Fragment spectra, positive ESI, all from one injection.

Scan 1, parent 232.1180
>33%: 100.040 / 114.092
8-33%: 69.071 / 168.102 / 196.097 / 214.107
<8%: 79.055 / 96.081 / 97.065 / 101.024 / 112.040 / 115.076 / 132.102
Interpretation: C10H18NO5+; most likely C10H17NO5 as [M+H]+. No structure assigned. Likely class: Fatty Acyls. Elutes at 2.3 min.
Assigned peaks: m/z 214.107 C10H16NO4+ (H2O lost) | m/z 196.097 C10H14NO3+ (2 H2O lost) | m/z 168.102 C9H14NO2+ (CH2O2 + H2O lost) | m/z 114.092 C6H12NO+ | m/z 101.024 C4H5O3+ | m/z 100.040 C4H6NO2+ | m/z 97.065 C6H9O+ | m/z 96.081 C6H10N+ | m/z 69.071 C5H9+
Structure candidates for C10H17NO5 [M+H]+, most likely first: 0.13 6-(3-carboxypropanoylamino)hexanoic acid, O=C(O)CCCCCNC(=O)CCC(=O)O (in silico) | 0.87 other

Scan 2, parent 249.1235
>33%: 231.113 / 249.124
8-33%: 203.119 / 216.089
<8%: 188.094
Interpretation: C13H17N2O3+; most likely C13H16N2O3 as [M+H]+. No structure assigned. Elutes at 1.9 min.
Assigned peaks: m/z 249.124 C13H17N2O3+ (precursor) | m/z 231.113 C13H15N2O2+ (H2O lost) | m/z 216.089 C12H12N2O2+• | m/z 203.119 C12H15N2O+ (CH2O2 lost)
Structure candidates for C13H16N2O3 [M+H]+, most likely first: 0.05 Cc1c(N)c(O)c2c(C)c3n(c2c1O)CCC3O | 0.05 Cc1c(CO)c2c(n1C)C(=O)C=C(N(C)C)C2=O | 0.03 CC1=C(N2CC2)C(=O)C(CCO)=C(N2CC2)C1=O | 0.87 other

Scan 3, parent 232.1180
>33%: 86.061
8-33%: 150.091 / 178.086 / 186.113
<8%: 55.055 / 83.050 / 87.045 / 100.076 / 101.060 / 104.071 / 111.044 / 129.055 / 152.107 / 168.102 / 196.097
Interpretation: C10H18NO5+; most likely C10H17NO5 as [M+H]+. No structure assigned. Likely class: Carboxylic acids and derivatives. Elutes at 1.9 min.
Assigned peaks: m/z 186.113 C9H16NO3+ (CH2O2 lost) | m/z 178.086 C10H12NO2+ (3 H2O lost) | m/z 150.091 C9H12NO+ (CH6O4 lost) | m/z 111.044 C6H7O2+ | m/z 101.060 C5H9O2+ | m/z 86.061 C4H8NO+
Structure candidates for C10H17NO5 [M+H]+, most likely first: 0.15 6-(3-carboxypropylamino)-6-oxohexanoic acid, O=C(O)CCCCC(=O)NCCCC(=O)O (in silico) | 0.85 other

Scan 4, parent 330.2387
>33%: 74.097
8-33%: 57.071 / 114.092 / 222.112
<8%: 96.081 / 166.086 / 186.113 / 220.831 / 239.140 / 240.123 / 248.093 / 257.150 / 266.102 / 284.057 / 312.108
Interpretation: Composition C16H32N3O4+; not identified further. Elutes at 2.1 min.
Assigned peaks: m/z 257.150 C12H21N2O4+ (C4H11N lost) | m/z 186.113 C9H16NO3+ | m/z 114.092 C6H12NO+ | m/z 74.097 C4H12N+ | m/z 57.071 C4H9+

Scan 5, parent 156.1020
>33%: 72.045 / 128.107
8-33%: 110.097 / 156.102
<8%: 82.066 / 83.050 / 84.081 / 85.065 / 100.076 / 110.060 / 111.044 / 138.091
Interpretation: Composition C8H14NO2+; not identified further. Elutes at 1.9 min.
Assigned peaks: m/z 156.102 C8H14NO2+ (precursor) | m/z 128.107 C7H14NO+ (CO lost) | m/z 110.097 C7H12N+ (CH2O2 lost) | m/z 72.045 C3H6NO+ (C5H8O lost)

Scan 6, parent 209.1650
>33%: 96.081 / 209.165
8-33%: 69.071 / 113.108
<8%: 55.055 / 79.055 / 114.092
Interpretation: Composition C12H21N2O+; not identified further. Elutes at 1.9 min.
Assigned peaks: m/z 209.165 C12H21N2O+ (precursor) | m/z 113.108 C6H13N2+ (C6H8O lost) | m/z 96.081 C6H10N+ | m/z 79.055 C6H7+ | m/z 69.071 C5H9+

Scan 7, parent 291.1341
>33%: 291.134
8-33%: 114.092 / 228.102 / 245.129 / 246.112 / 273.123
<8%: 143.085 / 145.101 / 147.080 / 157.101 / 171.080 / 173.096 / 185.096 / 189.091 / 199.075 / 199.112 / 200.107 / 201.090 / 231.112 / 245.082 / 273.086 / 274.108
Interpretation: Composition C15H19N2O4+; not identified further. Elutes at 2.1 min.
Assigned peaks: m/z 291.134 C15H19N2O4+ (precursor) | m/z 274.108 C15H16NO4+ (NH3 lost) | m/z 273.123 C15H17N2O3+ (H2O lost) | m/z 246.112 C14H16NO3+ (CH3NO lost) | m/z 245.129 C14H17N2O2+ (CH2O2 lost) | m/z 245.082 C14H13O4+ (CH6N2 lost) | m/z 228.102 C14H14NO2+ (CH5NO2 lost) | m/z 200.107 C13H14NO+ (C2H5NO3 lost) | m/z 199.112 C14H15O+ (CH4N2O3 lost) | m/z 199.075 C13H11O2+ (C2H8N2O2 lost) | m/z 189.091 C12H13O2+ | m/z 185.096 C13H13O+ | m/z 173.096 C12H13O+ | m/z 171.080 C12H11O+ | m/z 157.101 C12H13+ | m/z 147.080 C10H11O+ | m/z 145.101 C11H13+ | m/z 143.085 C11H11+ | m/z 114.092 C6H12NO+

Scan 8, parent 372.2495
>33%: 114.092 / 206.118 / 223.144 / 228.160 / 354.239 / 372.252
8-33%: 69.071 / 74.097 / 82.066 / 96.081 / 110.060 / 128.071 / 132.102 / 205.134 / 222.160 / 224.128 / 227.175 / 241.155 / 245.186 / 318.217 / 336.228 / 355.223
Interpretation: C18H34N3O5+; most likely C18H33N3O5 as [M+H]+. No structure assigned. Elutes at 2.1 min.
Assigned peaks: m/z 372.252 C18H34N3O5+ (precursor) | m/z 245.186 C12H25N2O3+ | m/z 241.155 C12H21N2O3+ | m/z 228.160 C12H22NO3+ | m/z 227.175 C12H23N2O2+ | m/z 224.128 C12H18NO3+ | m/z 223.144 C12H19N2O2+ | m/z 222.160 C12H20N3O+ | m/z 132.102 C6H14NO2+ | m/z 128.071 C6H10NO2+ | m/z 114.092 C6H12NO+ | m/z 110.060 C6H8NO+ | m/z 96.081 C6H10N+ | m/z 82.066 C5H8N+ | m/z 74.097 C4H12N+ | m/z 69.071 C5H9+

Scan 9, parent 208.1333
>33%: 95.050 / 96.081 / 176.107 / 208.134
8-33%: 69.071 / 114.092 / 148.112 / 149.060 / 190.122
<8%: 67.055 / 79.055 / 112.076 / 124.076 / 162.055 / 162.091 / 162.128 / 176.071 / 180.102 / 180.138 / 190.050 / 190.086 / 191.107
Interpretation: Composition C12H18NO2+; not identified further. Elutes at 2.1 min.
Assigned peaks: m/z 208.134 C12H18NO2+ (precursor) | m/z 191.107 C12H15O2+ (NH3 lost) | m/z 190.122 C12H16NO+ (H2O lost) | m/z 180.138 C11H18NO+ (CO lost) | m/z 180.102 C10H14NO2+ (C2H4 lost) | m/z 176.107 C11H14NO+ (CH4O lost) | m/z 162.091 C10H12NO+ (C2H6O lost) | m/z 149.060 C9H9O2+ (C3H9N lost) | m/z 148.112 C10H14N+ (C2H4O2 lost) | m/z 124.076 C7H10NO+ (C5H8O lost) | m/z 114.092 C6H12NO+ (C6H6O lost) | m/z 112.076 C6H10NO+ (C6H8O lost) | m/z 96.081 C6H10N+ | m/z 95.050 C6H7O+ | m/z 79.055 C6H7+ | m/z 69.071 C5H9+ | m/z 67.055 C5H7+

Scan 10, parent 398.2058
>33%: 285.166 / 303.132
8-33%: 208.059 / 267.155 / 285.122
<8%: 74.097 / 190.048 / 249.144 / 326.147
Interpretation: Not annotated. Elutes at 2.0 min.

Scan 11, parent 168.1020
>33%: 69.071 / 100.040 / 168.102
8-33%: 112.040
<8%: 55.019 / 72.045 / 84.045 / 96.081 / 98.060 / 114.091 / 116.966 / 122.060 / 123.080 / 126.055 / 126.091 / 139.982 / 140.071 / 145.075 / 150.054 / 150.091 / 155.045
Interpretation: Composition C9H14NO2+; not identified further. Elutes at 2.0 min.
Assigned peaks: m/z 168.102 C9H14NO2+ (precursor) | m/z 126.055 C6H8NO2+ (C3H6 lost) | m/z 122.060 C7H8NO+ (C2H6O lost) | m/z 112.040 C5H6NO2+ (C4H8 lost) | m/z 100.040 C4H6NO2+ (C5H8 lost) | m/z 96.081 C6H10N+ (C3H4O2 lost) | m/z 84.045 C4H6NO+ (C5H8O lost) | m/z 72.045 C3H6NO+ (C6H8O lost) | m/z 69.071 C5H9+ (C4H5NO2 lost)

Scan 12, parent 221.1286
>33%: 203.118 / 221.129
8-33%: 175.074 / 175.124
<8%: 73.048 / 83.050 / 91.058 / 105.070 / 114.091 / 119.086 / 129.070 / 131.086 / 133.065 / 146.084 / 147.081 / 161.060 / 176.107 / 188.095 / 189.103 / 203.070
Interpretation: C12H17N2O2+; most likely C12H16N2O2 as [M+H]+. No structure assigned. Elutes at 2.0 min.
Assigned peaks: m/z 221.129 C12H17N2O2+ (precursor) | m/z 203.118 C12H15N2O+ (H2O lost) | m/z 175.124 C11H15N2+ (CH2O2 lost) | m/z 119.086 C9H11+

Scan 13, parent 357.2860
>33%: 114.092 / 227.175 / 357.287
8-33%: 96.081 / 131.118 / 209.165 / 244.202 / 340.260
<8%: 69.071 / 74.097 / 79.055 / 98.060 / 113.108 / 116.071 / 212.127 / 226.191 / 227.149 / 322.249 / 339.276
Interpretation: C18H37N4O3+; most likely C18H36N4O3 as [M+H]+. No structure assigned. Elutes at 1.8 min.
Assigned peaks: m/z 357.287 C18H37N4O3+ (precursor) | m/z 340.260 C18H34N3O3+ (NH3 lost) | m/z 339.276 C18H35N4O2+ (H2O lost) | m/z 244.202 C12H26N3O2+ | m/z 227.175 C12H23N2O2+ | m/z 226.191 C12H24N3O+ | m/z 209.165 C12H21N2O+ | m/z 131.118 C6H15N2O+ | m/z 114.092 C6H12NO+ | m/z 113.108 C6H13N2+ | m/z 96.081 C6H10N+ | m/z 69.071 C5H9+
Structure candidates for C18H36N4O3 [M+H]+, most likely first: 0.21 NCCCCCC(=O)NCCCCCC(=O)NCCCCCC(N)=O (in silico) | 0.79 other

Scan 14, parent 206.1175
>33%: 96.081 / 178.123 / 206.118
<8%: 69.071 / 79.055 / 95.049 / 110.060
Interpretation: Composition C12H16NO2+; not identified further. Elutes at 2.2 min.
Assigned peaks: m/z 206.118 C12H16NO2+ (precursor) | m/z 178.123 C11H16NO+ (CO lost) | m/z 96.081 C6H10N+ | m/z 69.071 C5H9+

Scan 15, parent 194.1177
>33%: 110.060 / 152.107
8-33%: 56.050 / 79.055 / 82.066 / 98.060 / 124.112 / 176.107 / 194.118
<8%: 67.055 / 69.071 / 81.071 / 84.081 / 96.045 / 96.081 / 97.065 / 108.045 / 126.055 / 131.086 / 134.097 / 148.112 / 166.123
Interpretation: Composition C11H16NO2+; not identified further. Elutes at 1.8 min.
Assigned peaks: m/z 194.118 C11H16NO2+ (precursor) | m/z 176.107 C11H14NO+ (H2O lost) | m/z 166.123 C10H16NO+ (CO lost) | m/z 152.107 C9H14NO+ (C2H2O lost) | m/z 134.097 C9H12N+ (C2H4O2 lost) | m/z 124.112 C8H14N+ (C3H2O2 lost) | m/z 110.060 C6H8NO+ (C5H8O lost) | m/z 98.060 C5H8NO+ (C6H8O lost) | m/z 97.065 C6H9O+ (C5H7NO lost) | m/z 96.081 C6H10N+ (C5H6O2 lost) | m/z 96.045 C5H6NO+ (C6H10O lost) | m/z 82.066 C5H8N+ | m/z 79.055 C6H7+ | m/z 69.071 C5H9+ | m/z 56.050 C3H6N+

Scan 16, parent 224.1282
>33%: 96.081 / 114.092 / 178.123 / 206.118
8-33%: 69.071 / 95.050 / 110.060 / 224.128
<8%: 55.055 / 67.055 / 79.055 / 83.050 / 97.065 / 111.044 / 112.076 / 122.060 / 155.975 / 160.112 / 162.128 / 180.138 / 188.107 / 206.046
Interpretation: Composition C12H18NO3+; not identified further. Elutes at 2.2 min.
Assigned peaks: m/z 224.128 C12H18NO3+ (precursor) | m/z 206.118 C12H16NO2+ (H2O lost) | m/z 180.138 C11H18NO+ (CO2 lost) | m/z 178.123 C11H16NO+ (CH2O2 lost) | m/z 160.112 C11H14N+ (CH2O2 + H2O lost) | m/z 122.060 C7H8NO+ | m/z 114.092 C6H12NO+ | m/z 111.044 C6H7O2+ | m/z 110.060 C6H8NO+ | m/z 96.081 C6H10N+ | m/z 95.050 C6H7O+ | m/z 79.055 C6H7+ | m/z 69.071 C5H9+

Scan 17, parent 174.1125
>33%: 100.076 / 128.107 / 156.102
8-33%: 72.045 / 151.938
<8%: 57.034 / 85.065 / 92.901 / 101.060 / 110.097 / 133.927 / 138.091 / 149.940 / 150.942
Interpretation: C8H16NO3+; most likely C8H15NO3 as [M+H]+. No structure assigned. Elutes at 1.9 min.
Assigned peaks: m/z 156.102 C8H14NO2+ (H2O lost) | m/z 128.107 C7H14NO+ (CH2O2 lost) | m/z 100.076 C5H10NO+ (C3H6O2 lost) | m/z 72.045 C3H6NO+

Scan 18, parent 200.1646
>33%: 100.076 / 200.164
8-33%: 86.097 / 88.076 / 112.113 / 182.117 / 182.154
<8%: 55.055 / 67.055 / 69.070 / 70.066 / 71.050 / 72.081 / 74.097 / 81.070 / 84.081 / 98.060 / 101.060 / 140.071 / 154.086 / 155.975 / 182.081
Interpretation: Composition C11H22NO2+; not identified further. Elutes at 1.9 min.
Assigned peaks: m/z 200.164 C11H22NO2+ (precursor) | m/z 182.154 C11H20NO+ (H2O lost) | m/z 112.113 C7H14N+ (C4H8O2 lost) | m/z 101.060 C5H9O2+ (C6H13N lost) | m/z 100.076 C5H10NO+ | m/z 98.060 C5H8NO+ | m/z 88.076 C4H10NO+ | m/z 86.097 C5H12N+ | m/z 84.081 C5H10N+ | m/z 81.070 C6H9+ | m/z 74.097 C4H12N+ | m/z 72.081 C4H10N+ | m/z 71.050 C4H7O+ | m/z 70.066 C4H8N+ | m/z 69.070 C5H9+ | m/z 67.055 C5H7+ | m/z 55.055 C4H7+

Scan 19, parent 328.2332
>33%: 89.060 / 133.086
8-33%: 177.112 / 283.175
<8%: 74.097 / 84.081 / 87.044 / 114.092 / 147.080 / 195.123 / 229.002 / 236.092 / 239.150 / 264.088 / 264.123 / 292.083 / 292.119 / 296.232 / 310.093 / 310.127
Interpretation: C14H34NO7+; most likely C14H30O7 as [M+NH4]+. No structure assigned. Elutes at 2.2 min.
Assigned peaks: m/z 283.175 C12H27O7+ (C2H7N lost) | m/z 177.112 C8H17O4+ | m/z 133.086 C6H13O3+ | m/z 89.060 C4H9O2+
Structure candidates for C14H30O7 [M+NH4]+, most likely first: 0.48 CCOCCOCCOCCOCCOCCOCCO | 0.03 CCC(O)COCCOCCOCCOCCOCCO | 0.49 other

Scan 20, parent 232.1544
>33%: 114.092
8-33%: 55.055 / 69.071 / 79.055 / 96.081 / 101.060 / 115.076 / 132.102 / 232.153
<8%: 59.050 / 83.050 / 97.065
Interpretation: Composition C11H22NO4+; not identified further. Elutes at 2.0 min.
Assigned peaks: m/z 232.153 C11H22NO4+ (precursor) | m/z 132.102 C6H14NO2+ | m/z 115.076 C6H11O2+ | m/z 114.092 C6H12NO+ | m/z 101.060 C5H9O2+ | m/z 97.065 C6H9O+ | m/z 96.081 C6H10N+ | m/z 83.050 C5H7O+ | m/z 79.055 C6H7+ | m/z 69.071 C5H9+ | m/z 55.055 C4H7+

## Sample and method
Source given for the study: environmental samples
Instrument: Q Exactive
Method: LC-MS/MS positive mode, Q Exactive
Setting: shipboard incubation experiment
Material: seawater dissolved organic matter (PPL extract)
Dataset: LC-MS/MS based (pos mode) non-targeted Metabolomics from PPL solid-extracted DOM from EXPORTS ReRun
Tags: dom, EXPORTS, Marine Metabolomics
